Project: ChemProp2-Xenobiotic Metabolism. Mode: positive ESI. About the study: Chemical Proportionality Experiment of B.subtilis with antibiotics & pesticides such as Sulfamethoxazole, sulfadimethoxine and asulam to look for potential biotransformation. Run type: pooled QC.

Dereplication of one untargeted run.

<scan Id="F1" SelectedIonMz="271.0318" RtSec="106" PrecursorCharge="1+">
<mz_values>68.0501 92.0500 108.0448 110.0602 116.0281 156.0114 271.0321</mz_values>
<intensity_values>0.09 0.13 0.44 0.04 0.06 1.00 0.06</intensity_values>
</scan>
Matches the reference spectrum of sulfamethizole. Formula C9H10N4O2S2, ion [M+H]+, structure s1c(C)nnc1NS(=O)(=O)c1ccc(N)cc1. (Benzenoids > Benzene and substituted derivatives).
Peak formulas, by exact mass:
- m/z 68.0501 C4H6N+
- m/z 92.0500 C6H6N+ (C3H5N3O2S2 lost)
- m/z 108.0448 C6H6NO+ (C3H5N3OS2 lost)
- m/z 110.0602 C6H8NO+ (C3H3N3OS2 lost)
- m/z 116.0281 C3H6N3S+ (C6H5NO2S lost)
- m/z 156.0114 C6H6NO2S+ (C3H5N3S lost)
- m/z 271.0321 C9H11N4O2S2+ precursor

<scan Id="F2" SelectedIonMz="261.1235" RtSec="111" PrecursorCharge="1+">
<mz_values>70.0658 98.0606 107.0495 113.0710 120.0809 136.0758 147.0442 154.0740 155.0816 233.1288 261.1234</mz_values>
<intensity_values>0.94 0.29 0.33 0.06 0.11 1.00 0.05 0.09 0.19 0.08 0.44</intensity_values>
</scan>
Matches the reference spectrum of cyclo(tyrosyl-prolyl). Formula C14H16N2O3, ion [M+H]+, structure O=C1C(Cc2ccc(O)cc2)N=C(O)C2CCCN12. Compound class: Organic acids and derivatives > Carboxylic acids and derivatives.
Peak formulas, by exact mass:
- m/z 70.0658 C4H8N+ pyrrolinium (proline/pyrrolidine immonium)
- m/z 98.0606 C5H8NO+ (C9H9NO2 lost)
- m/z 107.0495 C7H7O+ hydroxybenzyl
- m/z 113.0710 C5H9N2O+ (C9H8O2 lost)
- m/z 136.0758 C8H10NO+ tyrosine immonium
- m/z 147.0442 C9H7O2+ (C5H10N2O lost)
- m/z 155.0816 C7H11N2O2+ (C7H6O lost)
- m/z 233.1288 C13H17N2O2+ (CO lost)
- m/z 261.1234 C14H17N2O3+ precursor

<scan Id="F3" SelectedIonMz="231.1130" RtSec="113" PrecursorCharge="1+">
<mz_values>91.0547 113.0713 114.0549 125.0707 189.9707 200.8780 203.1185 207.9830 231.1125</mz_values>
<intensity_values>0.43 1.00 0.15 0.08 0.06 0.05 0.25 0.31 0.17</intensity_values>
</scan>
Composition C13H15N2O2+; not identified further.
Peak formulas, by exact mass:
- m/z 91.0547 C7H7+ (C6H8N2O2 lost)
- m/z 113.0713 C5H9N2O+ (C8H6O lost)
- m/z 114.0549 C5H8NO2+ (C8H7N lost)
- m/z 125.0707 C6H9N2O+ (C7H6O lost)
- m/z 203.1185 C12H15N2O+ (CO lost)
- m/z 231.1125 C13H15N2O2+ precursor

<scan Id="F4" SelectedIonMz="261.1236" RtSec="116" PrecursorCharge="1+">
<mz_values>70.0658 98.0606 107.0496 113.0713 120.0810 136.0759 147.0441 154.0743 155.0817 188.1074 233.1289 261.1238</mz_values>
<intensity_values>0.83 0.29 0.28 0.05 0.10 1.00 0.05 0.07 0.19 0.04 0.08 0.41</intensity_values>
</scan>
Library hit: cyclo(tyrosyl-prolyl); C14H16N2O3; [M+H]+; O=C1C(Cc2ccc(O)cc2)N=C(O)C2CCCN12. Class: Organic acids and derivatives / Carboxylic acids and derivatives.
Peak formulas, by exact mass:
- m/z 70.0658 C4H8N+ pyrrolinium (proline/pyrrolidine immonium)
- m/z 98.0606 C5H8NO+ (C9H9NO2 lost)
- m/z 107.0496 C7H7O+ hydroxybenzyl
- m/z 113.0713 C5H9N2O+ (C9H8O2 lost)
- m/z 136.0759 C8H10NO+ tyrosine immonium
- m/z 147.0441 C9H7O2+ (C5H10N2O lost)
- m/z 155.0817 C7H11N2O2+ (C7H6O lost)
- m/z 188.1074 C12H14NO+ (C2H3NO2 lost)
- m/z 233.1289 C13H17N2O2+ (CO lost)
- m/z 261.1238 C14H17N2O3+ precursor

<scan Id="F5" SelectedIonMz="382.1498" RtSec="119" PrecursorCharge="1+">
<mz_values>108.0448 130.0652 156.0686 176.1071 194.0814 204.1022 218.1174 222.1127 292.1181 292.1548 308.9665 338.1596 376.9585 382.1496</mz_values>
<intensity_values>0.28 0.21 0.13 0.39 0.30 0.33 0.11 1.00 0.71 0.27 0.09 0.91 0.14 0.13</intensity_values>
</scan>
Likely formula C18H23NO8 ([M+H]+, ion C18H24NO8+).
Peak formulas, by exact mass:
- m/z 108.0448 C6H6NO+
- m/z 130.0652 C9H8N+
- m/z 176.1071 C11H14NO+
- m/z 194.0814 C10H12NO3+ (C8H12O5 lost)
- m/z 204.1022 C12H14NO2+ (C6H10O6 lost)
- m/z 218.1174 C13H16NO2+ (C5H8O6 lost)
- m/z 222.1127 C12H16NO3+ (C6H8O5 lost)
- m/z 292.1181 C15H18NO5+ (C3H6O3 lost)
- m/z 292.1548 C16H22NO4+ (C2H2O4 lost)
- m/z 338.1596 C17H24NO6+ (CO2 lost)
- m/z 382.1496 C18H24NO8+ precursor
